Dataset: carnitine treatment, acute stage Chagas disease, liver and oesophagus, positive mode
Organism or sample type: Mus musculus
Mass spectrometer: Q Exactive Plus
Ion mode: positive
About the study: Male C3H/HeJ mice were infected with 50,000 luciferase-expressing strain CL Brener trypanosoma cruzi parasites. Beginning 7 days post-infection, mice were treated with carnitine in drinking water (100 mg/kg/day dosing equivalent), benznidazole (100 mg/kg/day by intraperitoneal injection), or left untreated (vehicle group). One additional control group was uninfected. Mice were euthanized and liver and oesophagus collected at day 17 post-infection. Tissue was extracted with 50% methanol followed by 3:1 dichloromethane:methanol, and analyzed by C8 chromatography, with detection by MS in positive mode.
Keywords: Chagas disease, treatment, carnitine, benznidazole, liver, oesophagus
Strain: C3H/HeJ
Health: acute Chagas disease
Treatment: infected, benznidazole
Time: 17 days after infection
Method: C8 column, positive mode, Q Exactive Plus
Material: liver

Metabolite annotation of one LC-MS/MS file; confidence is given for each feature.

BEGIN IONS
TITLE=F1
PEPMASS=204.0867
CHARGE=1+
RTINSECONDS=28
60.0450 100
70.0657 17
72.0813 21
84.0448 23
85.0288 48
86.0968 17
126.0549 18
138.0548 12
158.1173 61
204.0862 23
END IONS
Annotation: Ion formula C8H14NO5+; adduct and structure open. Estimated probability 0.99.
Fragment ions: m/z 204.0862 C8H14NO5+ (precursor) | m/z 138.0548 C7H8NO2+ | m/z 126.0549 C6H8NO2+ | m/z 86.0968 C5H12N+ | m/z 85.0288 C4H5O2+ | m/z 84.0448 C4H6NO+ | m/z 72.0813 C4H10N+ | m/z 70.0657 C4H8N+ | m/z 60.0450 C2H6NO+
Possible structures for C8H15NO6 [M+H-H2O]+ (probability): 0.15 N-Acetyl-glucopyranosylamine, CC(=O)NC1OC(CO)C(O)C(O)C1O | 0.85 other

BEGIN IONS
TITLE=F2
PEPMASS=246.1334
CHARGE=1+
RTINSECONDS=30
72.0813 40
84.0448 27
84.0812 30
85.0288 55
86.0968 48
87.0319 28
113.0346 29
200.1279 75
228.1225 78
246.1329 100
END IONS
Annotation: [M+H]+ of CAR 4:1;O, C11H19NO5 (rule-based lipid annotation).
Fragment ions: m/z 246.1329 C11H20NO5+ (precursor) | m/z 228.1225 C11H18NO4+ | m/z 200.1279 C10H18NO3+ | m/z 86.0968 C5H12N+ | m/z 85.0288 C4H5O2+ | m/z 84.0812 C5H10N+ | m/z 84.0448 C4H6NO+ | m/z 72.0813 C4H10N+

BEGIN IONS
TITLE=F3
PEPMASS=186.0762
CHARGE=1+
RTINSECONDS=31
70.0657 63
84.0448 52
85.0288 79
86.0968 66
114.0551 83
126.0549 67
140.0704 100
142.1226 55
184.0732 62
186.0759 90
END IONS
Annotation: Formula only (level 4): C8H11NO4, [M+H]+.
Fragment ions: m/z 140.0704 C7H10NO2+ | m/z 126.0549 C6H8NO2+ | m/z 114.0551 C5H8NO2+ | m/z 86.0968 C5H12N+ | m/z 85.0288 C4H5O2+ | m/z 84.0448 C4H6NO+ | m/z 70.0657 C4H8N+

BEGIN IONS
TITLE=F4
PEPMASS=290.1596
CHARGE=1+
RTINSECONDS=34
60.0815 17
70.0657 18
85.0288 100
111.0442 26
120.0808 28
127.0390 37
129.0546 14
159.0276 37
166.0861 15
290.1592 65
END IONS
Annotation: Lipid: CAR 6:1;O2 (C13H23NO6, [M+H]+).
Fragment ions: m/z 290.1592 C13H24NO6+ (precursor) | m/z 129.0546 C6H9O3+ | m/z 127.0390 C6H7O3+ | m/z 120.0808 C8H10N+ | m/z 111.0442 C6H7O2+ | m/z 85.0288 C4H5O2+ | m/z 70.0657 C4H8N+ | m/z 60.0815 C3H10N+

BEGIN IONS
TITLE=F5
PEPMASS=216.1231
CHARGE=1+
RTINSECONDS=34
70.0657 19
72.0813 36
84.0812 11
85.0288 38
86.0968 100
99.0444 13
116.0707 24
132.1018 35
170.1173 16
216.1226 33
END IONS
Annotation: Ion formula C10H18NO4+; adduct and structure open. Class: Carboxylic acids and derivatives. Estimated probability 0.97.
Fragment ions: m/z 216.1226 C10H18NO4+ (precursor) | m/z 170.1173 C9H16NO2+ | m/z 132.1018 C6H14NO2+ | m/z 116.0707 C5H10NO2+ | m/z 99.0444 C5H7O2+ | m/z 86.0968 C5H12N+ | m/z 85.0288 C4H5O2+ | m/z 84.0812 C5H10N+ | m/z 72.0813 C4H10N+ | m/z 70.0657 C4H8N+

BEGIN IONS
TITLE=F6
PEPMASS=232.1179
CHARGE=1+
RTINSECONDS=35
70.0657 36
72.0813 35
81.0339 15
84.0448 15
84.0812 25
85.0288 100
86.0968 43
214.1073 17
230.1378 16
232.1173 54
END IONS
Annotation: Ion formula probably C10H18NO5+. Another ion of the same compound would help confirm this. Estimated probability 0.90.
Fragment ions: m/z 232.1173 C10H18NO5+ (precursor) | m/z 214.1073 C10H16NO4+ | m/z 86.0968 C5H12N+ | m/z 85.0288 C4H5O2+ | m/z 84.0812 C5H10N+ | m/z 84.0448 C4H6NO+ | m/z 81.0339 C5H5O+ | m/z 72.0813 C4H10N+ | m/z 70.0657 C4H8N+

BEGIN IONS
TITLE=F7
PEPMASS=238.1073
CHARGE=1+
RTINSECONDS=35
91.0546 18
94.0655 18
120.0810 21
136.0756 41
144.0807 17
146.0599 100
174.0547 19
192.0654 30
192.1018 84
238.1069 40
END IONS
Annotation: Ion C12H16NO4+, likely [M+H]+ of C12H15NO4; structure open. Estimated probability 0.91.
Fragment ions: m/z 238.1069 C12H16NO4+ (precursor) | m/z 192.1018 C11H14NO2+ | m/z 192.0654 C10H10NO3+ | m/z 174.0547 C10H8NO2+ | m/z 146.0599 C9H8NO+ | m/z 144.0807 C10H10N+ | m/z 136.0756 C8H10NO+ | m/z 120.0810 C8H10N+ | m/z 94.0655 C6H8N+ | m/z 91.0546 C7H7+

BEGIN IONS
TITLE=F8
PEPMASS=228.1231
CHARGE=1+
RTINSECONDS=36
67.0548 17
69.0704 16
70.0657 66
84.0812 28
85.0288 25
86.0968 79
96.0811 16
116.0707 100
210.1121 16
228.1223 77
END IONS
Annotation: Ion formula probably C11H18NO4+. Estimated probability 0.69.
Fragment ions: m/z 228.1223 C11H18NO4+ (precursor) | m/z 210.1121 C11H16NO3+ | m/z 116.0707 C5H10NO2+ | m/z 96.0811 C6H10N+ | m/z 86.0968 C5H12N+ | m/z 85.0288 C4H5O2+ | m/z 84.0812 C5H10N+ | m/z 70.0657 C4H8N+ | m/z 69.0704 C5H9+ | m/z 67.0548 C5H7+

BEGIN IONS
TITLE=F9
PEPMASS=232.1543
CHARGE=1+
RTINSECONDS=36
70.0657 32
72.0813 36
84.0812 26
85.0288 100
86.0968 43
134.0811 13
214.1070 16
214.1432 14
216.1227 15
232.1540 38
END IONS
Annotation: acylcarnitine; CAR 4:0; C11H21NO4; [M+H]+. Branching and the place of the chain on the backbone are not determined.
Fragment ions: m/z 232.1540 C11H22NO4+ (precursor) | m/z 216.1227 C10H18NO4+ | m/z 214.1432 C11H20NO3+ | m/z 134.0811 C5H12NO3+ | m/z 86.0968 C5H12N+ | m/z 85.0288 C4H5O2+ | m/z 84.0812 C5H10N+ | m/z 72.0813 C4H10N+ | m/z 70.0657 C4H8N+

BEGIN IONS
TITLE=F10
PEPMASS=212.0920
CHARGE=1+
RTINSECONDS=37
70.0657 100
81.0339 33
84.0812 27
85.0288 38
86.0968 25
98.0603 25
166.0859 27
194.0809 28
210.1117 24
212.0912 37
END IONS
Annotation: Ion formula C10H14NO4+; adduct and structure open. Estimated probability 0.97.
Fragment ions: m/z 212.0912 C10H14NO4+ (precursor) | m/z 194.0809 C10H12NO3+ | m/z 166.0859 C9H12NO2+ | m/z 98.0603 C5H8NO+ | m/z 85.0288 C4H5O2+ | m/z 84.0812 C5H10N+ | m/z 81.0339 C5H5O+ | m/z 70.0657 C4H8N+

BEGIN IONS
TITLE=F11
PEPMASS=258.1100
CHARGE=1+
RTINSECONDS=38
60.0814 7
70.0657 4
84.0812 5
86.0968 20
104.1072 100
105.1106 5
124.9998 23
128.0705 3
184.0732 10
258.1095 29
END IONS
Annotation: No annotation.

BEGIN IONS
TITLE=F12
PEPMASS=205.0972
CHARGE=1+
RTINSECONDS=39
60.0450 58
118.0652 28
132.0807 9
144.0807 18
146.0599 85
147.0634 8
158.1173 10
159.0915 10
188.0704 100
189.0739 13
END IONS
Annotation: Level 3: C11H12N2O2 | [M+H]+ | Tryptophan or isomer | NC(Cc1c[nH]c2ccccc12)C(=O)O Alternative with the same formula: O=C(O)CNCc1c[nH]c2ccccc12. Compound class: Organoheterocyclic compounds > Indoles and derivatives.
Fragment ions: m/z 188.0704 C11H10NO2+ | m/z 159.0915 C10H11N2+ | m/z 146.0599 C9H8NO+ | m/z 144.0807 C10H10N+ | m/z 132.0807 C9H10N+ | m/z 118.0652 C8H8N+
